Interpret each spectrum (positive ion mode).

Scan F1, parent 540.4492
strong (>30%): 89.0599 133.0862 340.3217
medium (5-30%): 57.0705 [C4H9+] 67.0548 [C5H7+] 69.0703 [C5H9+] 71.0860 [C5H11+] 73.0652 [C4H9O+] 81.0702 [C6H9+] 83.0858 [C6H11+] 85.1014 [C6H13+] 93.0701 [C7H9+] 95.0857 [C7H11+] 97.1014 [C7H13+] 99.0442 [C5H7O2+] 102.0916 109.1014 [C8H13+] 111.1171 [C8H15+] 121.1014 123.1170 [C9H15+] 135.1167 [C10H15+] 177.1126 264.2686 [C18H34N+] 265.2722 283.2620 [C18H35O2+] 327.2014 [C14H31O8+] 447.3469
weak (<5%): 87.0443 [C4H7O2+] 107.0859 [C8H11+] 117.0912 [C6H13O2+] 119.0858 [C9H11+] 163.1118 [C11H15O+] 207.1022 [C12H15O3+] 266.2761 285.2790 [C18H37O2+] 523.4243 [C28H59O8+ (loss of NH3)]
Identity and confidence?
Ion formula C28H62NO8+; adduct and structure open. Class: Organooxygen compounds. Eluted at 5.7 min.

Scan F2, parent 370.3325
strong (>30%): 335.2946 [C22H39O2+ (loss of H2O + NH3)]
medium (5-30%): 57.0705 [C4H9+] 67.0547 [C5H7+] 69.0703 [C5H9+] 71.0860 [C5H11+] 81.0702 [C6H9+] 83.0858 [C6H11+] 93.0700 [C7H9+] 95.0857 [C7H11+] 97.0649 [C6H9O+] 97.1013 [C7H13+] 107.0856 [C8H11+] 109.1013 [C8H13+] 121.1013 123.1169 [C9H15+] 133.1014 135.1170 [C10H15+] 149.1327 [C11H17+] 161.1328 [C12H17+] 299.2734 [C22H35+ (loss of H9NO3)] 317.2841 [C22H37O+ (loss of 2 H2O + NH3)] 336.2982 353.3057 [C22H41O3+ (loss of NH3)]
weak (<5%): 55.0548 71.0495 [C4H7O+] 79.0545 [C6H7+] 85.0650 [C5H9O+] 85.1013 [C6H13+] 99.0807 [C6H11O+] 111.0807 111.1170 119.0857 [C9H11+] 127.1119 137.1325 147.1171 [C11H15+] 163.1482
Best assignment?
C22H44NO3+; most likely C22H40O3 as [M+NH4]+. No structure assigned. Eluted at 5.7 min.

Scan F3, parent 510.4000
strong (>30%): 57.0705 [C4H9+] 71.0859 [C5H11+] 73.0288 [C3H5O2+] 89.0599 [C4H9O2+] 104.1071 133.0861 143.0705 [C7H11O3+] 283.1750 [C12H27O7+]
medium (5-30%): 69.0703 [C5H9+] 81.0701 [C6H9+] 83.0858 [C6H11+] 85.1014 [C6H13+] 86.0966 87.0443 [C4H7O2+] 93.0700 [C7H9+] 95.0856 [C7H11+] 97.0650 [C6H9O+] 97.1014 [C7H13+] 99.0442 [C5H7O2+] 107.0856 [C8H11+] 109.1014 [C8H13+] 121.1015 123.1170 [C9H15+] 125.0599 [C7H9O2+] 177.1125 [C8H17O4+] 184.0735 [C9H12O4+•] 193.1225 [C12H17O2+] 333.2789 447.3478 465.3790 [C25H53O7+ (loss of CH3NO)] 510.3999 [C26H56NO8+ precursor]
weak (<5%): 59.0497 [C3H7O+] 111.1170 [C8H15+] 124.9997 135.1172 [C10H15+] 195.1229 [C8H19O5+]
Best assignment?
Ion formula C26H56NO8+; adduct and structure open. Eluted at 5.7 min.

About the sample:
Organism or sample type: Homo sapiens
Instrument: Q Exactive
Method: C18 positive ESI, Q Exactive
Extract: ethanol-water (9:1)
Material: vagina
Clinical group: healthy
Project: Amerindians UrbanizationGradient
Accession: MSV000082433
